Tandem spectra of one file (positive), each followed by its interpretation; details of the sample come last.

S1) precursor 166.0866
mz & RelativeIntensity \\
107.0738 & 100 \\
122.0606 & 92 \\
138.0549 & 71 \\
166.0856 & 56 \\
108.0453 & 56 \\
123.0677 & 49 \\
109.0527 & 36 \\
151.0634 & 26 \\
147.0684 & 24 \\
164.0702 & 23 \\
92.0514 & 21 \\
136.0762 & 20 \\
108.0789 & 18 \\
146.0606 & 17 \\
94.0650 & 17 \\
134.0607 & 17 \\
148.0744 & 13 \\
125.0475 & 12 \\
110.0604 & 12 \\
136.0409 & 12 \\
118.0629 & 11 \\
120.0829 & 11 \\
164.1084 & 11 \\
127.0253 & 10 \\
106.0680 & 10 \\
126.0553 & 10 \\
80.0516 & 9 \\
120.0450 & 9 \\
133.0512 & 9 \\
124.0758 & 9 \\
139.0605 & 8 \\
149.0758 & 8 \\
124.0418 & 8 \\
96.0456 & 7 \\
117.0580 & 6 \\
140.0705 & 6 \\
Ion C9H12NO2+, likely [M+H]+ of C9H11NO2; structure open. (p = 0.76). It comes off at 0.4 min.
Assigned peaks: 94.0650 C6H8N+; 96.0456 C5H6NO+; 107.0738 C7H9N+•; 108.0453 C6H6NO+; 109.0527 C6H7NO+•; 110.0604 C6H8NO+; 120.0450 C7H6NO+; 122.0606 C7H8NO+; 123.0677 C7H9NO+•; 124.0758 C7H10NO+; 125.0475 C6H7NO2+•; 126.0553 C6H8NO2+; 134.0607 C8H8NO+; 136.0762 C8H10NO+; 138.0549 C7H8NO2+; 140.0705 C7H10NO2+; 147.0684 C9H9NO+•; 151.0634 C8H9NO2+•; 166.0856 C9H12NO2+ precursor

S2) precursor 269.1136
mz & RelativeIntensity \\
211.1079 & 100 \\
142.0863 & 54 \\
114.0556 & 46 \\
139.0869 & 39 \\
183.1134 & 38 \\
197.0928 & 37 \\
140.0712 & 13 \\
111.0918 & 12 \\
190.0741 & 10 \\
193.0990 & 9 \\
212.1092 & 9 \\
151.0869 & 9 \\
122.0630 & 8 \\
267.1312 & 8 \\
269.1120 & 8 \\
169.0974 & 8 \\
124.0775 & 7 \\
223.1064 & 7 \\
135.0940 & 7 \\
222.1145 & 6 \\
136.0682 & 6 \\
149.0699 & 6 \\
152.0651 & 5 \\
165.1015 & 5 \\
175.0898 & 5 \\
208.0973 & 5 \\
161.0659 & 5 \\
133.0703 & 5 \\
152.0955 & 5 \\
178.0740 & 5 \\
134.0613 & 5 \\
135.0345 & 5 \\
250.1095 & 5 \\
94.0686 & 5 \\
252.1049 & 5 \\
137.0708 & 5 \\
Tentative composition C12H17N2O5+. (p = 0.69). It comes off at 0.5 min.
Assigned peaks: 111.0918 C6H11N2+; 114.0556 C5H8NO2+; 134.0613 C8H8NO+; 137.0708 C7H9N2O+; 139.0869 C7H11N2O+; 140.0712 C7H10NO2+; 142.0863 C7H12NO2+; 151.0869 C8H11N2O+; 169.0974 C8H13N2O2+; 183.1134 C9H15N2O2+; 197.0928 C9H13N2O3+; 208.0973 C11H14NO3+; 211.1079 C10H15N2O3+; 269.1120 C12H17N2O5+ precursor

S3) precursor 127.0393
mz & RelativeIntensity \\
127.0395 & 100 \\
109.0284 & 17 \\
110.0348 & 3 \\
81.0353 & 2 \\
Ion formula C6H7O3+; adduct and structure open. (p = 1.00). It comes off at 0.7 min.
Assigned peaks: 109.0284 C6H5O2+; 127.0395 C6H7O3+ precursor

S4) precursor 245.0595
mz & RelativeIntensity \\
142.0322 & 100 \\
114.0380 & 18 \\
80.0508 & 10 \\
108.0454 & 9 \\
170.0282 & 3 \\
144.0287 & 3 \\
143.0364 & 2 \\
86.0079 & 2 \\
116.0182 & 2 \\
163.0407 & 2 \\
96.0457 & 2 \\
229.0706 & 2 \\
Ion C9H13N2O4S+, likely [M+H]+ of C9H12N2O4S; structure open. Class: Carboxylic acids and derivatives. (p = 0.99). It comes off at 0.9 min.
Candidates for C9H12N2O4S [M+H]+, with the chance of each: O=C(O)CNC(=O)C1CSC2CCC(=O)N21 (in silico): 10%; O=C(O)CNC(=O)C12CCC(=O)N1CCS2 (in silico): 5%; other: 85%
Assigned peaks: 108.0454 C6H6NO+; 114.0380 C5H8NS+; 142.0322 C6H8NOS+

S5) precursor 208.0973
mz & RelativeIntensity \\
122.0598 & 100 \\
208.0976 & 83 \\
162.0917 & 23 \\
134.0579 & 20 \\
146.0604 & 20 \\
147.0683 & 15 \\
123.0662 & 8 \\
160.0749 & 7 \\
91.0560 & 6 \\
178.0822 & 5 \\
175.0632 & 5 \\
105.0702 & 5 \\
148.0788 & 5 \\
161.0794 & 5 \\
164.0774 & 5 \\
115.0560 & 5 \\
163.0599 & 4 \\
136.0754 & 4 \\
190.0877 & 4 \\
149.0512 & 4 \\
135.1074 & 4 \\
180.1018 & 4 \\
Ion formula C11H14NO3+; adduct and structure open. This ion alone may not settle the call. (p = 0.95). It comes off at 1.4 min.
Assigned peaks: 105.0702 C8H9+; 122.0598 C7H8NO+; 136.0754 C8H10NO+; 146.0604 C9H8NO+; 147.0683 C9H9NO+•; 162.0917 C10H12NO+; 190.0877 C11H12NO2+; 208.0976 C11H14NO3+ precursor

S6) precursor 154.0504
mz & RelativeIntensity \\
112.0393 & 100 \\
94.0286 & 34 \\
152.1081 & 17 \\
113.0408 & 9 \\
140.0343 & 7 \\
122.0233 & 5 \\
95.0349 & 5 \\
Ion C7H8NO3+, likely [M+H]+ of C7H7NO3; structure open. (p = 0.98). It comes off at 1.5 min.
Assigned peaks: 94.0286 C5H4NO+; 112.0393 C5H6NO2+; 122.0233 C6H4NO2+; 140.0343 C6H6NO3+

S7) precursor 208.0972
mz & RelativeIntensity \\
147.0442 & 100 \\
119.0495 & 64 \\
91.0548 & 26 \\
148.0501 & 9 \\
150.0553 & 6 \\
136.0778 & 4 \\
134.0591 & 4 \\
Ion formula C11H14NO3+; adduct and structure open. Class: Cinnamic acids and derivatives. (p = 1.00). It comes off at 2.0 min.
Assigned peaks: 91.0548 C7H7+; 119.0495 C8H7O+; 147.0442 C9H7O2+; 150.0553 C8H8NO2+

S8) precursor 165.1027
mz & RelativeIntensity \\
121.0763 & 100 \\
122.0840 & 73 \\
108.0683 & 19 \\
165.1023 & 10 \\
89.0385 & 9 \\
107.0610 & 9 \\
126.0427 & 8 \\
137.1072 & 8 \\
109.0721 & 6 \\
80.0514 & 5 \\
Ion C9H13N2O+, likely [M+H]+ of C9H12N2O; structure open. (p = 0.96). It comes off at 2.8 min.
Candidates for C9H12N2O [M+H]+, with the chance of each: 4-(2-methylpyrimidin-4-yl)butan-2-one, CC(=O)CCc1ccnc(C)n1: 30%; 4-(3-methylpyrazin-2-yl)butan-2-one, CC(=O)CCc1nccnc1C: 11%; other: 59%
Assigned peaks: 89.0385 C7H5+; 107.0610 C6H7N2+; 108.0683 C6H8N2+•; 121.0763 C7H9N2+; 122.0840 C7H10N2+•; 137.1072 C8H13N2+; 165.1023 C9H13N2O+ precursor

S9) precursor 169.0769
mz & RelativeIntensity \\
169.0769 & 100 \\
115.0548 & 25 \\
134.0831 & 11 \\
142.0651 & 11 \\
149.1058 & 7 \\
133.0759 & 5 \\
Ion C11H9N2+, likely [M+H]+ of C11H8N2; structure open. (p = 0.90). It comes off at 3.0 min.
Candidates for C11H8N2 [M+H]+, with the chance of each: Norharman, c1ccc2c(c1)[nH]c1cnccc12: 11%; Carboline, c1ccc2c(c1)[nH]c1ncccc12: 6%; other: 83%
Assigned peaks: 115.0548 C9H7+; 142.0651 C10H8N+; 169.0769 C11H9N2+ precursor

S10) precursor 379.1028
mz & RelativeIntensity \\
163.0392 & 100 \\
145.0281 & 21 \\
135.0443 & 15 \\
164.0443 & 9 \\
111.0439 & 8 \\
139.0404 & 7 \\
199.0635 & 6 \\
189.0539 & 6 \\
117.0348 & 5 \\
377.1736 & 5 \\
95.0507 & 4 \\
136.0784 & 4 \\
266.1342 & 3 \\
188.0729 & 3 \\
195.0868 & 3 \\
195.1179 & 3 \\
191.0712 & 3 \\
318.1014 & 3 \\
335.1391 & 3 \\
Ion formula C18H19O9+; adduct and structure open. (p = 0.99). It comes off at 3.2 min.
Candidates for C18H20O10 [M+H-H2O]+, with the chance of each: CC(=O)OC1CC(O)(C(=O)O)CC(OC(=O)C=Cc2ccc(O)c(O)c2)C1O: 23%; CC(=O)OC1C(O)CC(O)(C(=O)O)CC1OC(=O)C=Cc1ccc(O)c(O)c1: 20%; other: 57%
Assigned peaks: 111.0439 C6H7O2+; 135.0443 C8H7O2+; 145.0281 C9H5O2+

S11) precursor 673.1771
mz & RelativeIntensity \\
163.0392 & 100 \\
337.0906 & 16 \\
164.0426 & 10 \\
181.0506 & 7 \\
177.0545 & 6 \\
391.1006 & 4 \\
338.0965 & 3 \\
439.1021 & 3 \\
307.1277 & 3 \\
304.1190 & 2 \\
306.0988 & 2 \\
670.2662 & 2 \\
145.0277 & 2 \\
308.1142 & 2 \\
Ion formula C32H33O16+; adduct and structure open. This ion alone may not settle the call. (p = 0.93). It comes off at 3.4 min.
Assigned peaks: 177.0545 C10H9O3+; 181.0506 C9H9O4+

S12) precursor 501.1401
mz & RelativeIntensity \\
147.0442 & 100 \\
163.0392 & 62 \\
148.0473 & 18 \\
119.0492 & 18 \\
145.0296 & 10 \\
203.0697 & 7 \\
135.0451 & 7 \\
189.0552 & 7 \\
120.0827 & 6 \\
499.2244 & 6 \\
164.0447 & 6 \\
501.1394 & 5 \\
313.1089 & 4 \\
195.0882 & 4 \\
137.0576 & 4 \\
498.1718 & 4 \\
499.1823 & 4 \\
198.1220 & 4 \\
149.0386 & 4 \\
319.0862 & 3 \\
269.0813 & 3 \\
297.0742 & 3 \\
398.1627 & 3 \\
Ion C25H25O11+, likely [M+H]+ of C25H24O11; structure open. Class: Organooxygen compounds. (p = 0.97). It comes off at 4.3 min.
Candidates for C25H24O11 [M+H]+, with the chance of each: O=C(C=Cc1ccc(O)c(O)c1)OC1CC(O)(C(=O)O)CC(O)C1OC(=O)C=Cc1ccc(O)cc1: 6%; O=C(C=Cc1cccc(O)c1)OC1CC(O)(C(=O)O)CC(O)C1OC(=O)C=Cc1ccc(O)c(O)c1: 6%; other: 88%
Assigned peaks: 119.0492 C8H7O+; 135.0451 C8H7O2+; 145.0296 C9H5O2+; 147.0442 C9H7O2+; 189.0552 C11H9O3+; 313.1089 C18H17O5+; 501.1394 C25H25O11+ precursor

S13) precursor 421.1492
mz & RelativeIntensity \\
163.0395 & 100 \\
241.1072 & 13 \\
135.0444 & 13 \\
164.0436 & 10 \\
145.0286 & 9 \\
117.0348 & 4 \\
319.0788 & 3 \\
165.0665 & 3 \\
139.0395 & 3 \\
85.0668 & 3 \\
Ion formula C21H25O9+; adduct and structure open. (p = 0.99). It comes off at 4.4 min.
Assigned peaks: 135.0444 C8H7O2+; 145.0286 C9H5O2+; 241.1072 C12H17O5+

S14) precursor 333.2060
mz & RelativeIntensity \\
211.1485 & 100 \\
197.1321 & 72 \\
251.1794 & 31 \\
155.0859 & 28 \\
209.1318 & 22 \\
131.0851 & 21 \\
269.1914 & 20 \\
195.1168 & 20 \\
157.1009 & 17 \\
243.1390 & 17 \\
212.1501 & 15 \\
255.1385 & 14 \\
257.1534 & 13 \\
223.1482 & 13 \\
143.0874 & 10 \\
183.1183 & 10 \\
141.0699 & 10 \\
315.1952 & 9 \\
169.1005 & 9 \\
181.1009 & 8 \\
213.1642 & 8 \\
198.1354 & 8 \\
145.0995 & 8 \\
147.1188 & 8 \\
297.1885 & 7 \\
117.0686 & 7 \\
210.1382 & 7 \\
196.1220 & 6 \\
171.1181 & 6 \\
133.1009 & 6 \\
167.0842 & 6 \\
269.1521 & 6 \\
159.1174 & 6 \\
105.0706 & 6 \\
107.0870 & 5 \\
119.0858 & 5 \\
Ion C20H29O4+, likely [M+H]+ of C20H28O4; structure open. (p = 0.95). It comes off at 4.6 min.
Candidates for C20H28O4 [M+H]+, with the chance of each: CC(C)(O)c1ccc2c(c1)C(O)CC1C(C)(C(=O)O)CCCC21C: 15%; CC(C)(O)c1ccc2c(c1)CCC1C(C)(C(=O)O)CCC(O)C21C: 7%; 1beta,7beta-Dihydroxydehydroabietic acid, CC(C)c1ccc2c(c1)C(O)CC1C(C)(C(=O)O)CCC(O)C21C: 4%; other: 74%
Assigned peaks: 105.0706 C8H9+; 119.0858 C9H11+; 131.0851 C10H11+; 133.1009 C10H13+; 141.0699 C11H9+; 155.0859 C12H11+; 157.1009 C12H13+; 159.1174 C12H15+; 171.1181 C13H15+; 181.1009 C14H13+; 197.1321 C15H17+; 211.1485 C16H19+; 213.1642 C16H21+; 223.1482 C17H19+; 243.1390 C16H19O2+; 251.1794 C19H23+; 255.1385 C17H19O2+; 257.1534 C17H21O2+; 269.1914 C19H25O+; 315.1952 C20H27O3+

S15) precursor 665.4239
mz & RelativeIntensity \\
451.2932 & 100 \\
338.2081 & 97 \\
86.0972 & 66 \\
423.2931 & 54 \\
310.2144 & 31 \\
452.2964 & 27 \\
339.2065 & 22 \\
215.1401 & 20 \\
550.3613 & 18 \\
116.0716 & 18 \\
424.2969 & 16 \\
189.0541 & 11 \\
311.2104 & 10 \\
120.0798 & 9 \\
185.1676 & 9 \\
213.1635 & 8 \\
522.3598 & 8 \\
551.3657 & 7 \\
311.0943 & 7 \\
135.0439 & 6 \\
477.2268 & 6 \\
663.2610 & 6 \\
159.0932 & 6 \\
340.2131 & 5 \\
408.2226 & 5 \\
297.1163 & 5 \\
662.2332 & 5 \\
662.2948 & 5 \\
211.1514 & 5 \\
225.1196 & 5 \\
Ion C33H57N6O8+, likely [M+H]+ of C33H56N6O8; structure open. (p = 0.96). It comes off at 4.9 min.
Assigned peaks: 86.0972 C5H12N+; 116.0716 C5H10NO2+; 135.0439 C8H7O2+; 189.0541 C9H7N3O2+•; 213.1635 C16H21+; 215.1401 C10H19N2O3+; 225.1196 C6H17N4O5+; 297.1163 C7H17N6O7+; 338.2081 C17H28N3O4+; 423.2931 C17H39N6O6+; 451.2932 C23H39N4O5+; 550.3613 C28H48N5O6+

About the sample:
Source given for the study: food metagenome
Mass spectrometer: maXis
Study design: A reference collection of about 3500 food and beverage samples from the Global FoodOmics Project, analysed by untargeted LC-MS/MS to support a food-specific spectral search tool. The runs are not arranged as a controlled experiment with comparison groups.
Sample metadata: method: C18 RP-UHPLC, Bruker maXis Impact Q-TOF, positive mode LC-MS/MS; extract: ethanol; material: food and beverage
Dataset: Global Foodomics dataset 3500
Keywords: food
